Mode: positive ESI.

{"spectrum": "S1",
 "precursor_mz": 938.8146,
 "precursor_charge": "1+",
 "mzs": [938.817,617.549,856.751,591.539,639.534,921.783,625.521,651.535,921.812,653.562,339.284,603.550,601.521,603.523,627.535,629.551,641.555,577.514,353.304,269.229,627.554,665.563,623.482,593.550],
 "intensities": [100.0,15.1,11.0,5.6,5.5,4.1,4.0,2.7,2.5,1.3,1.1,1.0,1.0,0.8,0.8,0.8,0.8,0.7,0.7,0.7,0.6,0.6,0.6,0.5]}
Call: The ion is C60H108NO6+. Class: Glycerolipids. (p = 0.99). Retention 10.5 min.
Annotated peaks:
353.304 C22H41O3+
577.514 C37H69O4+
591.539 C41H69NO+•
601.521 C39H69O4+
603.550 C43H71O+
617.549 C40H73O4+
625.521 C41H69O4+
627.535 C41H71O4+
629.551 C41H73O4+
639.534 C42H71O4+
651.535 C43H71O4+
856.751 C58H98NO3+ (C2H10O3 lost)
921.783 C60H105O6+ (NH3 lost)
921.812 C60H107NO5+•
938.817 C60H108NO6+ (precursor)

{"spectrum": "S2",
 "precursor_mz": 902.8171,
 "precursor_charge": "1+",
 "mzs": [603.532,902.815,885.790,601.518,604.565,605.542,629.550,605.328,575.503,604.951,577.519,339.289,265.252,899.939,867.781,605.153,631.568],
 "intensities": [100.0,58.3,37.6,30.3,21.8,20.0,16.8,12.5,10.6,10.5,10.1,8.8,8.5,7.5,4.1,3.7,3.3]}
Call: The ion is C57H108NO6+. Class: Glycerolipids. (p = 1.00). Retention 10.6 min.
Annotated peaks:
265.252 C18H33O+
339.289 C21H39O3+
575.503 C37H67O4+
577.519 C37H69O4+
601.518 C39H69O4+
603.532 C39H71O4+
604.565 C39H74NO3+
629.550 C41H73O4+
867.781 C57H103O5+ (H2O + NH3 lost)
885.790 C57H105O6+ (NH3 lost)
902.815 C57H108NO6+ (precursor)

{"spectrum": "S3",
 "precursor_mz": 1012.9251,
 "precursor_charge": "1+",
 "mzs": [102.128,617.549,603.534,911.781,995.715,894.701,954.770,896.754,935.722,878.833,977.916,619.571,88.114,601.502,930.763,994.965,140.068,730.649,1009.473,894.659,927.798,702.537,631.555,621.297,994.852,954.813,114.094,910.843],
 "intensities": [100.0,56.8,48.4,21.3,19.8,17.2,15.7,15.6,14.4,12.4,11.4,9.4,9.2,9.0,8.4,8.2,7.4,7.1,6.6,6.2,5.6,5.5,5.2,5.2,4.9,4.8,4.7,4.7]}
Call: The ion is C65H122NO6+. Class: Glycerolipids. (p = 0.96). Retention 10.7 min.
Annotated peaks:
603.534 C39H71O4+
617.549 C40H73O4+
878.833 C59H108NO3+
910.843 C63H108NO2+
977.916 C65H119NO4+•

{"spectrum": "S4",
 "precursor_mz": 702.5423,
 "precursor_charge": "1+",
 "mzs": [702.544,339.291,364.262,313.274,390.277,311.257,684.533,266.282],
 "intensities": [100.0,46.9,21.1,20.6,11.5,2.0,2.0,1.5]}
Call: The ion is C39H77NO7P+. Class: Glycerophospholipids. (p = 0.99). Retention 10.8 min.
Annotated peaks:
311.257 C19H35O3+
313.274 C19H37O3+
339.291 C21H39O3+
390.277 C20H41NO4P+
684.533 C39H75NO6P+ (H2O lost)
702.544 C39H77NO7P+ (precursor)

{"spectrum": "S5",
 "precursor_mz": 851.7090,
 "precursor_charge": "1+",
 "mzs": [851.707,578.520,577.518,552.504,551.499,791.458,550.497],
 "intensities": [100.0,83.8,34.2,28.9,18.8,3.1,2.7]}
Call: Ion formula probably C53H96NaO6+. Retention 11.2 min.
Annotated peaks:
551.499 C33H68NaO4+
851.707 C53H96NaO6+ (precursor)

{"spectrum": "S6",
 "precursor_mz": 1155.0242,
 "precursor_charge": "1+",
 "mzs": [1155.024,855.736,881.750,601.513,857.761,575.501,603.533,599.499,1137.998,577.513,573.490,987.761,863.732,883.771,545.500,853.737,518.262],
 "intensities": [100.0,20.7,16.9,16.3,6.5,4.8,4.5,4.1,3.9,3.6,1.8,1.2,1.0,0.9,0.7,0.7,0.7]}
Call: The ion is C73H136NO8+. Class: Glycerolipids. (p = 0.99). Retention 11.2 min.
Annotated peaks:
855.736 C54H97NO6+•
857.761 C55H101O6+
863.732 C53H99O8+
881.750 C56H99NO6+•
883.771 C57H103O6+
1137.998 C73H133O8+ (NH3 lost)
1155.024 C73H136NO8+ (precursor)

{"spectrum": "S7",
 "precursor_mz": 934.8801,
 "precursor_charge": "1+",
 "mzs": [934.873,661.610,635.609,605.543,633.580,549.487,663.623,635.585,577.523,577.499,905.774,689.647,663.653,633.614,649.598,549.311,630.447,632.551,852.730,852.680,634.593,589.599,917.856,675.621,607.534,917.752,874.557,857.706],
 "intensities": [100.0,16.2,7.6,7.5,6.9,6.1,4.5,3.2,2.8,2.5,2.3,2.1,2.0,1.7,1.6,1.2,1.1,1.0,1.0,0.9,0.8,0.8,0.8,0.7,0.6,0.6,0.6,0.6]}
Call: [M+NH4]+ of TG 56:1, C59H112O6 (rule-based lipid annotation). Retention 11.4 min.
Annotated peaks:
549.487 C35H65O4+
633.580 C41H77O4+
633.614 C42H81O3+
661.610 C43H81O4+
663.623 C43H83O4+
689.647 C45H85O4+
917.856 C59H113O6+ (NH3 lost)
934.873 C59H116NO6+ (precursor)

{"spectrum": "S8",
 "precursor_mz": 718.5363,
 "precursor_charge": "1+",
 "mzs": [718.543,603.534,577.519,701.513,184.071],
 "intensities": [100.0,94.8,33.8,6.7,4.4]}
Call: Lipid: PE 34:1 (C39H76NO8P, [M+H]+). Retention 12.1 min.
Annotated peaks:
577.519 C37H69O4+
701.513 C39H74O8P+ (NH3 lost)
718.543 C39H77NO8P+ (precursor)

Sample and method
Sample origin: Mus musculus
Treatment: high-fat diet plus streptozotocin
Time: 16 weeks of age
Material: sciatic nerve
Strain: C57BL/6
Dataset: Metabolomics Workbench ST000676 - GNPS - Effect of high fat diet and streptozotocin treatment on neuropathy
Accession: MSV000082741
